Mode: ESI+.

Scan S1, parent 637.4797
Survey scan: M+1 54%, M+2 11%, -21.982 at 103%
79.0545 : 1 <C6H7+>
81.0703 : 1 <C6H9+>
83.0858 : 1 <C6H11+>
91.0543 : 1 <C7H7+>
93.0700 : 1 <C7H9+>
95.0861 : 1 <C7H11+>
97.1016 : 1 <C7H13+>
109.1013 : 1 <C8H13+>
117.0697 : 1 <C9H9+>
131.0852 : 1 <C10H11+>
301.2151 : 2 <C18H30NaO2+>
335.2569 : 1 <C19H36NaO3+>
337.2726 : 2 <C19H38NaO3+>
357.2379 : 2
359.2554 : 2 <C21H36NaO3+>
637.4791 : 100 <precursor>
Interpretation: Ion formula probably C39H66NaO5+. RT = 9.4 min Energy setting: 25.

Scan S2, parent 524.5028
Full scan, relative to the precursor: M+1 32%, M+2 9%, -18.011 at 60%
184.0727 : 3
238.2523 : 10
250.2523 : 100 <C17H32N+>
264.2680 : 7 <C18H34N+>
267.2099 : 3
268.2138 : 4
268.2625 : 14
301.2209 : 2
476.4798 : 2
488.4815 : 3
506.4929 : 10 <C33H64NO2+ (loss of H2O)>
Interpretation: Likely formula C33H65NO3 ([M+H]+, ion C33H66NO3+). Likely class: Sphingolipids. RT = 9.2 min Energy setting: 25.

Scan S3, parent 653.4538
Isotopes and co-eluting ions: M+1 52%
79.0546 : 35 <C6H7+>
81.0704 : 77 <C6H9+>
83.0860 : 29 <C6H11+>
85.1015 : 48 <C6H13+>
91.0546 : 59 <C7H7+>
93.0703 : 50 <C7H9+>
95.0858 : 100 <C7H11+>
97.1016 : 41 <C7H13+>
105.0702 : 49 <C8H9+>
107.0856 : 24 <C8H11+>
109.1012 : 53 <C8H13+>
111.1170 : 18 <C8H15+>
117.0700 : 19 <C9H9+>
119.0854 : 40 <C9H11+>
121.1014 : 23 <C9H13+>
123.1169 : 24 <C9H15+>
129.0705 : 11 <C10H9+>
131.0855 : 35 <C10H11+>
133.1021 : 21 <C10H13+>
137.1331 : 13 <C10H17+>
143.0851 : 11 <C11H11+>
145.1017 : 16 <C11H13+>
147.1171 : 11 <C11H15+>
173.1338 : 12 <C13H17+>
203.1787 : 11
267.2689 : 14 <C18H35O+>
301.2366 : 47 <C17H33O4+>
337.2731 : 55 <C21H37O3+>
338.2768 : 68
339.2900 : 31 <C21H39O3+>
340.2923 : 41
341.3073 : 23 <C21H41O3+>
379.2839 : 19 <C23H39O4+>
380.2886 : 19
381.2993 : 14 <C23H41O4+>
382.3065 : 13
Interpretation: Ion formula probably C39H66KO5+. RT = 9.4 min Energy setting: 25.

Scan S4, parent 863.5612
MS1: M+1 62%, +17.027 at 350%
81.0703 : 8 <C6H9+>
83.0860 : 3
85.1016 : 3
95.0859 : 9 <C7H11+>
97.1015 : 3
109.1013 : 5 <C8H13+>
123.1167 : 4
137.1323 : 2
263.2363 : 3
267.2679 : 3
341.3042 : 4
603.5336 : 100 <C39H71O4+>
Interpretation: Likely formula C45H83O13P ([M+H]+, ion C45H84O13P+). Likely class: Glycerophospholipids. RT = 8.8 min Energy setting: 25.

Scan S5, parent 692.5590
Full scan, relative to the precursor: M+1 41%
86.0968 : 3
184.0730 : 100 <C5H15NO4P+>
692.5583 : 4 <precursor>
Interpretation: Lipid PC O-30:0 (C38H78NO7P, [M+H]+); chains and positions are not fixed. RT = 9.2 min Energy setting: 25.

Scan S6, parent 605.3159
81.0702 : 4
83.0856 : 2
95.0859 : 6
109.1012 : 3
121.1012 : 3
147.1165 : 4
159.0201 : 2
159.0801 : 7 <C11H11O+>
193.0410 : 4
197.1322 : 2
213.1631 : 8
215.1427 : 16 <C15H19O+>
223.0513 : 28 <C11H12O3P+>
225.0668 : 4
241.0620 : 8
243.1737 : 7
271.2050 : 32 <C19H27O+>
279.1137 : 100 <C8H25O6P2+>
281.1295 : 2
297.1242 : 15
305.0335 : 2
335.1762 : 38 <C12H33O6P2+>
338.2779 : 3
343.0850 : 10
353.1871 : 3
361.0953 : 5
399.1491 : 3
417.1584 : 4
437.1252 : 3
493.1906 : 7
549.2516 : 5
605.3151 : 73 <precursor>
Interpretation: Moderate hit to Bis (2,4-di-tert-butylphenyl) pentaerythritol diphosphite, CC(C)(C)c1ccc(OP2OCC3(CO2)COP(Oc2ccc(C(C)(C)C)cc2C(C)(C)C)OC3)c(C(C)(C)C)c1; C33H50O6P2 as [M+H]+. The formula is firmer than the structure. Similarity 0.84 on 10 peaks. RT = 8.9 min Energy setting: 25.

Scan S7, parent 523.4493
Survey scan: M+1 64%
81.0703 : 8 <C6H9+>
95.0859 : 6 <C7H11+>
105.0702 : 5 <C8H9+>
107.0857 : 3
109.1014 : 5 <C8H13+>
117.0699 : 2
119.0854 : 4 <C9H11+>
121.1012 : 5 <C9H13+>
123.1168 : 46 <C9H15+>
131.0852 : 2
133.1010 : 3
143.0851 : 7 <C11H11+>
145.1009 : 100 <C11H13+>
147.1167 : 5 <C11H15+>
155.0851 : 2
157.1007 : 7 <C12H13+>
159.1167 : 6 <C12H15+>
169.1009 : 11 <C13H13+>
171.1167 : 7 <C13H15+>
173.1324 : 5 <C13H17+>
183.1166 : 6 <C14H15+>
185.1321 : 4 <C14H17+>
187.1479 : 2
196.1236 : 3
197.1323 : 12 <C15H17+>
211.1478 : 41 <C16H19+>
225.1631 : 3
267.2101 : 61 <C20H27+>
467.3865 : 2
523.4547 : 4 <precursor>
Interpretation: The ion is C36H59O2+. RT = 9.2 min Energy setting: 25.

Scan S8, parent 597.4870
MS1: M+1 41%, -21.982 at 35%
79.0547 : 7 <C6H7+>
81.0703 : 21 <C6H9+>
83.0860 : 4 <C6H11+>
91.0546 : 4 <C7H7+>
93.0702 : 10 <C7H9+>
95.0858 : 20 <C7H11+>
97.1015 : 3 <C7H13+>
105.0701 : 4 <C8H9+>
107.0857 : 9 <C8H11+>
109.1013 : 11 <C8H13+>
119.0856 : 5 <C9H11+>
121.1012 : 12 <C9H13+>
123.1168 : 6 <C9H15+>
131.0854 : 3 <C10H11+>
133.1010 : 7 <C10H13+>
135.1166 : 10 <C10H15+>
137.1323 : 3 <C10H17+>
145.1010 : 3 <C11H13+>
147.1166 : 6 <C11H15+>
149.1322 : 6 <C11H17+>
159.1166 : 4 <C12H15+>
161.1322 : 6 <C12H17+>
163.1479 : 4 <C12H19+>
173.1322 : 4 <C13H17+>
175.1479 : 4 <C13H19+>
187.1478 : 2 <C14H19+>
243.2105 : 3 <C18H27+>
245.2261 : 2 <C18H29+>
261.2206 : 11 <C18H29O+>
263.2362 : 7
317.2468 : 5 <C21H33O2+>
335.2576 : 2 <C21H35O3+>
337.2734 : 3 <C21H37O3+>
523.4492 : 2
541.4606 : 3 <C36H61O3+ (loss of C3H4O)>
597.4865 : 100 <precursor>
Interpretation: The ion is C39H65O4+. Likely class: Glycerolipids. RT = 9.4 min Energy setting: 25.

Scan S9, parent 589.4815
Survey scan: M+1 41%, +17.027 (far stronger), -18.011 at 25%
81.0703 : 8 <C6H9+>
83.0859 : 5 <C6H11+>
93.0702 : 2 <C7H9+>
95.0858 : 9 <C7H11+>
97.1014 : 4 <C7H13+>
107.0856 : 2 <C8H11+>
109.1014 : 6 <C8H13+>
119.0856 : 2 <C9H11+>
121.1012 : 6 <C9H13+>
123.1168 : 4 <C9H15+>
133.1011 : 2 <C10H13+>
135.1166 : 6 <C10H15+>
137.1322 : 3 <C10H17+>
147.1165 : 3 <C11H15+>
149.1322 : 5 <C11H17+>
159.1168 : 2 <C12H15+>
161.1323 : 2 <C12H17+>
163.1475 : 3 <C12H19+>
173.1323 : 3 <C13H17+>
175.1475 : 2
215.1793 : 3 <C16H23+>
233.1893 : 4
243.2109 : 2 <C18H27+>
261.2208 : 7 <C18H29O+>
275.2366 : 2 <C19H31O+>
311.2575 : 7 <C19H35O3+>
335.2572 : 4 <C21H35O3+>
337.2726 : 3
339.2891 : 4 <C21H39O3+>
477.3983 : 3
479.4245 : 3 <C34H55O+ (loss of C3H10O4)>
491.4156 : 4
497.4347 : 15 <C34H57O2+ (loss of C3H8O3)>
515.4453 : 6 <C34H59O3+ (loss of C3H6O2)>
571.4710 : 23 <C37H63O4+ (loss of H2O)>
589.4816 : 100 <precursor>
Interpretation: The ion is C37H65O5+. Likely class: Glycerolipids. RT = 9.2 min Energy setting: 25.

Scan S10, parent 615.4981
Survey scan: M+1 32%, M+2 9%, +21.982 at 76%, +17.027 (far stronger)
79.0546 : 2 <C6H7+>
81.0703 : 10 <C6H9+>
83.0858 : 4 <C6H11+>
93.0703 : 4 <C7H9+>
95.0859 : 10 <C7H11+>
97.1013 : 3 <C7H13+>
107.0857 : 4 <C8H11+>
109.1013 : 7 <C8H13+>
119.0855 : 3 <C9H11+>
121.1012 : 6 <C9H13+>
123.1167 : 5 <C9H15+>
133.1011 : 5 <C10H13+>
135.1166 : 6 <C10H15+>
137.1324 : 3 <C10H17+>
145.1009 : 3 <C11H13+>
147.1166 : 5 <C11H15+>
149.1323 : 6 <C11H17+>
159.1166 : 3 <C12H15+>
161.1322 : 5 <C12H17+>
163.1478 : 4 <C12H19+>
173.1320 : 4 <C13H17+>
175.1479 : 3 <C13H19+>
241.1974 : 3
243.2099 : 4
259.2050 : 7 <C18H27O+>
261.2206 : 15
263.2362 : 3
317.2469 : 2 <C21H33O2+>
333.2413 : 4
335.2572 : 12 <C21H35O3+>
337.2729 : 18 <C21H37O3+>
339.2885 : 7
523.4495 : 8
541.4618 : 4 <C36H61O3+ (loss of C3H6O2)>
597.4869 : 16 <C39H65O4+ (loss of H2O)>
615.4976 : 100 <precursor>
Interpretation: Ion formula probably C39H67O5+. RT = 9.4 min Energy setting: 25.

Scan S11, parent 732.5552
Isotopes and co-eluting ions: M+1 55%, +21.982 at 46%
79.0547 : 17
81.0704 : 24
91.0546 : 21
93.0702 : 25
95.0859 : 22
105.0701 : 17 <C8H9+>
107.0857 : 15 <C8H11+>
109.1013 : 10 <C8H13+>
117.0700 : 14 <C9H9+>
119.0856 : 19 <C9H11+>
121.1011 : 15 <C9H13+>
129.0698 : 7 <C10H9+>
131.0854 : 20 <C10H11+>
133.1010 : 17 <C10H13+>
135.1167 : 10 <C10H15+>
143.0854 : 8 <C11H11+>
145.1009 : 15 <C11H13+>
147.1165 : 12 <C11H15+>
157.1010 : 8
159.1167 : 13 <C12H15+>
161.1320 : 9
171.1165 : 10 <C13H15+>
173.1321 : 11 <C13H17+>
175.1473 : 7
184.0730 : 76
185.1318 : 6
187.1474 : 6
199.1481 : 7
201.1636 : 8 <C15H21+>
213.1637 : 7 <C16H21+>
215.1793 : 6 <C16H23+>
293.2255 : 8
311.2348 : 6
385.2726 : 29
387.2884 : 100 <C25H39O3+>
697.5155 : 6
Interpretation: Level 3: C47H70O5 | [M+NH4]+ | DG 22:5_22:6 or isomer. Chain lengths come from the fragments; sn-positions and double-bond positions are open. Class: diacylglycerol. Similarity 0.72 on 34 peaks. RT = 9.3 min Energy setting: 25.

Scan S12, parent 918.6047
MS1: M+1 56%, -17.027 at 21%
81.0703 : 4 <C6H9+>
85.1016 : 3
91.0545 : 3
95.0858 : 6 <C7H11+>
97.1014 : 3
105.0701 : 3
109.1013 : 3
119.0855 : 4
123.1170 : 2
133.1011 : 3
203.1793 : 6 <C15H23+>
269.2255 : 3
355.3198 : 47 <C22H43O3+>
409.3334 : 2
641.5496 : 100 <C42H73O4+>
Interpretation: [M+NH4]+ of PI 39:4, C48H85O13P (rule-based lipid annotation). RT = 9.1 min Energy setting: 25.

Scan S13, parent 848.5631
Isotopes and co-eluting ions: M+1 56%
81.0704 : 4 <C6H9+>
83.0859 : 2
95.0858 : 5 <C7H11+>
109.1014 : 3
123.1168 : 2
158.0809 : 4
176.0914 : 3
184.0730 : 7 <C5H15NO4P+>
220.0365 : 8 <C7H11NO5P+>
239.2365 : 3
263.2365 : 3
575.5020 : 100 <C37H67O4+>
Interpretation: The ion is C44H83NO12P+. Likely class: Glycerophospholipids. RT = 8.9 min Energy setting: 25.

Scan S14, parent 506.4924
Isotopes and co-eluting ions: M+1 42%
238.2523 : 10 <C16H32N+>
250.2523 : 100 <C17H32N+>
256.2628 : 2
264.2679 : 6 <C18H34N+>
268.2628 : 15
488.4817 : 3
506.4923 : 9 <precursor>
Interpretation: Likely formula C33H65NO3 ([M+H-H2O]+, ion C33H64NO2+). Likely class: Sphingolipids. RT = 9.2 min Energy setting: 25.

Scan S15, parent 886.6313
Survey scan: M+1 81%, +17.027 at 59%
86.0968 : 5 <C5H12N+>
124.9997 : 2
184.0729 : 100 <C5H15NO4P+>
327.2888 : 2
613.5187 : 5 <C40H69O4+>
886.6291 : 5 <precursor>
Interpretation: [M+H]+ of PC 44:8, C52H88NO8P (rule-based lipid annotation). RT = 9.3 min Energy setting: 25.

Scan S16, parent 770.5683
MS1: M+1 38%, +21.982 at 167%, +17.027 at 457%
81.0704 : 8 <C6H9+>
83.0859 : 4
93.0703 : 2
95.0858 : 8 <C7H11+>
97.1015 : 2
98.0967 : 5 <C6H12N+>
109.1012 : 5 <C8H13+>
121.1013 : 4 <C9H13+>
123.1166 : 3
135.1167 : 3
164.0081 : 3
170.0573 : 24 <C4H13NO4P+>
184.0730 : 25 <C5H15NO4P+>
185.0768 : 4
186.0773 : 2
196.0728 : 6 <C6H15NO4P+>
263.2360 : 3
265.2523 : 4
575.5021 : 5 <C37H67O4+ (loss of C6H14NO4P)>
601.5181 : 100 <C39H69O4+ (loss of C4H12NO4P)>
629.5249 : 5
727.4670 : 5
Interpretation: Lipid PE 38:3 (C43H80NO8P, [M+H]+); chains and positions are not fixed. RT = 9.2 min Energy setting: 25.

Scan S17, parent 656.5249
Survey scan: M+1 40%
79.0547 : 10 <C6H7+>
81.0703 : 24 <C6H9+>
83.0860 : 7 <C6H11+>
91.0545 : 10 <C7H7+>
93.0702 : 13 <C7H9+>
95.0858 : 23 <C7H11+>
105.0701 : 9 <C8H9+>
107.0857 : 10 <C8H11+>
109.1014 : 14 <C8H13+>
117.0700 : 6 <C9H9+>
119.0856 : 12 <C9H11+>
121.1012 : 15 <C9H13+>
123.1168 : 8 <C9H15+>
131.0854 : 11 <C10H11+>
133.1010 : 13 <C10H13+>
135.1166 : 12 <C10H15+>
145.1010 : 9 <C11H13+>
147.1166 : 9 <C11H15+>
159.1164 : 8 <C12H15+>
161.1322 : 8 <C12H17+>
171.1166 : 7 <C13H15+>
173.1322 : 7 <C13H17+>
175.1479 : 8 <C13H19+>
185.1324 : 7 <C14H17+>
187.1479 : 7 <C14H19+>
201.1635 : 13 <C15H21+>
203.1791 : 12 <C15H23+>
267.2099 : 11
269.2257 : 10 <C20H29+>
285.2206 : 9 <C20H29O+>
287.2364 : 9 <C20H31O+>
335.2573 : 91 <C21H35O3+>
337.2728 : 100
359.2573 : 12 <C23H35O3+>
361.2729 : 13 <C23H37O3+>
621.4874 : 7 <C41H65O4+ (loss of H2O + NH3)>
Interpretation: Lipid: DG 38:7 (C41H66O5, [M+NH4]+). Sum composition; the individual chains are not resolved. RT = 9.1 min Energy setting: 25.

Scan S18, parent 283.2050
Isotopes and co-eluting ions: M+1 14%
81.0702 : 5 <C6H9+>
91.0543 : 4 <C7H7+ (loss of C13H20O)>
93.0702 : 53 <C7H9+ (loss of C13H18O)>
95.0859 : 7 <C7H11+ (loss of C13H16O)>
107.0856 : 5 <C8H11+ (loss of C12H16O)>
119.0851 : 4 <C9H11+ (loss of C11H16O)>
121.0646 : 5 <C8H9O+ (loss of C12H18)>
125.0959 : 10 <C8H13O+ (loss of C12H14)>
131.0853 : 2 <C10H11+ (loss of C10H16O)>
133.0648 : 6 <C9H9O+ (loss of C11H18)>
133.1009 : 3 <C10H13+ (loss of C10H14O)>
145.1007 : 4 <C11H13+ (loss of C9H14O)>
147.1166 : 14 <C11H15+ (loss of C9H12O)>
157.1014 : 4 <C12H13+ (loss of C8H14O)>
159.1166 : 8 <C12H15+ (loss of C8H12O)>
161.1319 : 3 <C12H17+ (loss of C8H10O)>
163.1112 : 3 <C11H15O+ (loss of C9H12)>
171.1165 : 15 <C13H15+ (loss of C7H12O)>
173.1315 : 4
185.1317 : 6
186.1399 : 4
187.1474 : 10
189.1265 : 7
191.1427 : 28 <C13H19O+ (loss of C7H8)>
195.1162 : 4
197.1326 : 4 <C15H17+ (loss of C5H10O)>
199.1473 : 2
203.1427 : 21 <C14H19O+ (loss of C6H8)>
209.1322 : 24 <C16H17+ (loss of C4H10O)>
213.1264 : 8
214.1352 : 3
215.1424 : 4
225.1630 : 3
227.1431 : 15 <C16H19O+ (loss of C4H8)>
265.1947 : 17 <C20H25+ (loss of H2O)>
283.2048 : 100 <precursor>
Interpretation: The ion is C20H27O+. RT = 9.2 min Energy setting: 25.

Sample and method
Sample origin: Mus musculus
MS platform: Thermo Q Exactive Plus Orbitrap
Genotype: wild type
Treatment: 24 h fasting then N-acetylcysteine
Method: positive mode, reversed phase C18
Material: liver
Time: 3 h NAC
Sample: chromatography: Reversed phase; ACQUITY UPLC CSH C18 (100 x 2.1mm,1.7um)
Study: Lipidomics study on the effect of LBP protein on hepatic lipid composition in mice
